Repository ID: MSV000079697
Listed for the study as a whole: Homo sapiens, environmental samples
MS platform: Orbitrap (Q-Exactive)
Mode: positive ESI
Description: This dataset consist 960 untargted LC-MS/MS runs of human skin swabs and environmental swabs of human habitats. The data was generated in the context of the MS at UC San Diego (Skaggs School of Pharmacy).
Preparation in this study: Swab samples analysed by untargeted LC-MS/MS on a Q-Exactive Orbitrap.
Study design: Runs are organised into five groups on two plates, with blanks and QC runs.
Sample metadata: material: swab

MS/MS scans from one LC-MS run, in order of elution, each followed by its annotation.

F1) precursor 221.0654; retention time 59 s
105.0186   11 <C3H5O4+>
111.0079   13 <C5H3O3+>
115.0392   4 <C5H7O3+>
129.0183   59 <C5H5O4+ loss of C3H8O3>
133.0495   28 <C5H9O4+ loss of C3H4O3>
139.0025   63
140.0059   5
147.0286   5 <C5H7O5+ loss of C3H6O2>
157.0131   57 <C6H5O5+ loss of C2H8O2>
157.0494   100 <C7H9O4+ loss of CH2O2 + H2O>
158.0165   5
158.0527   9
185.0443   22 <C8H9O5+ loss of 2 H2O>
Ion C8H13O7+, likely [M+H]+ of C8H12O7; structure open. Likely class: Carboxylic acids and derivatives.
Ranked candidates for C8H12O7 [M+H]+: 2-(2-ethoxy-2-oxoethyl)-2-hydroxybutanedioic acid, CCOC(=O)CC(O)(CC(=O)O)C(=O)O 0.06; CCOC(=O)C1OC(=O)C(O)C(O)C1O 0.05; 3-ethoxycarbonyl-2,3-dihydroxy-4-oxopentanoic acid, CCOC(=O)C(O)(C(C)=O)C(O)C(=O)O 0.04; 3-ethoxycarbonyl-3-hydroxypentanedioic acid, CCOC(=O)C(O)(CC(=O)O)CC(=O)O 0.04; other 0.81

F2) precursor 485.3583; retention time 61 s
84.0813   8 <C5H10N+>
85.0290   15 <C4H5O2+>
91.0403   4
97.0298   5
102.0917   67 <C5H12NO+>
123.1186   6
127.0405   6
128.1087   6
129.1030   3 <C6H13N2O+>
145.0498   10 <C6H9O4+>
146.0600   23 <C9H8NO+>
163.0621   5
174.0548   13 <C10H8NO2+>
184.1695   44 <C11H22NO+>
185.1751   5
188.0705   19 <C11H10NO2+>
192.0674   3
202.1072   7 <C9H16NO4+>
216.0660   10 <C12H10NO3+>
261.0864   7
289.0814   10
302.1960   13 <C15H28NO5+>
307.0921   37
308.0952   7
349.1027   13
385.2686   9
485.3579   100 <C26H49N2O6+ precursor>
Ion C26H49N2O6+, likely [M+H]+ of C26H48N2O6; structure open.
Ranked candidates for C26H48N2O6 [M+H]+: CC1(C)CC(OC(=O)CCC(=O)OC2CC(C)(C)N(CCO)C(C)(C)C2)CC(C)(C)N1CCO 0.15; CC(O)N1C(C)(C)CC(OC(=O)CCC(=O)OC2CC(C)(C)N(C(C)O)C(C)(C)C2)CC1(C)C 0.03; other 0.82

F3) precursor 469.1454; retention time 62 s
85.0290   6 <C4H5O2+>
88.0398   9 <C3H6NO2+>
123.0441   8 <C7H7O2+>
134.0448   9 <C4H8NO4+>
139.0390   14 <C7H7O3+>
146.0599   100 <C9H8NO+>
147.0633   11
174.0549   48 <C10H8NO2+>
175.0583   5
188.0704   66 <C11H10NO2+>
189.0739   9
192.0654   13 <C10H10NO3+>
212.0708   6 <C13H10NO2+>
216.0653   28 <C12H10NO3+>
243.0804   4 <C18H11O+>
261.0868   23 <C13H13N2O4+>
289.0818   27 <C14H13N2O5+>
290.0895   4
291.0860   11 <C15H15O6+>
303.0967   5
307.0920   65 <C14H15N2O6+>
308.0954   12
331.0912   6
349.1028   19 <C16H17N2O7+>
350.1054   5
385.1032   4 <C19H17N2O7+ loss of CH8O4>
Ion C20H25N2O11+, likely [M+H]+ of C20H24N2O11; structure open.
Ranked candidates for C20H24N2O11 [M+H]+: O=C(O)CC(NC(=O)CC1C(=O)N(C2OC(CO)C(O)C(O)C2O)c2ccccc21)C(=O)O 0.19; other 0.81

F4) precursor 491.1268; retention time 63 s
189.1367   2 <C10H18N2Na+>
217.0781   4
313.1364   3
376.0541   2
376.0995   36 <C16H19NNaO8+>
377.1033   7
401.1386   3
491.1269   100 <C20H24N2NaO11+ precursor>
Ion C20H24N2NaO11+, likely [M+Na]+ of C20H24N2O11; structure open.
Ranked candidates for C20H24N2O11 [M+Na]+: O=C(O)CC(NC(=O)CC1C(=O)N(C2OC(CO)C(O)C(O)C2O)c2ccccc21)C(=O)O 0.16; O=C(O)CC(NC(=O)Cc1c[nH]c2cc(OC3OC(CO)C(O)C(O)C3O)ccc12)C(=O)O (in silico) 0.13; O=C(O)CC(NC(=O)Cc1c[nH]c2ccc(OC3OC(CO)C(O)C(O)C3O)cc12)C(=O)O (in silico) 0.04; other 0.67

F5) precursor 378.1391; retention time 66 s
85.0289   10 <C4H5O2+>
95.0496   7 <C6H7O+>
123.0442   13 <C7H7O2+>
136.0732   10
140.0467   46 <C7H8O3+•>
141.0501   4
155.0701   64 <C8H11O3+>
156.0734   6
180.0864   6 <C6H14NO5+>
181.0494   9 <C9H9O4+>
199.0600   100 <C9H11O5+>
200.0632   12
Glucosyringic acid, COc1cc(C(=O)O)cc(OC)c1OC1OC(CO)C(O)C(O)C1O or a close isomer (C15H20O10, [M+NH4]+).
Ranked candidates for C15H20O10 [M+NH4]+: Glucosyringic acid, COc1cc(C(=O)O)cc(OC)c1OC1OC(CO)C(O)C(O)C1O 0.40; Benzoic acid + 1O, 2MeO, O-Hex, COc1cc(C(=O)OC2OC(CO)C(O)C(O)C2O)cc(OC)c1O 0.12; other 0.48
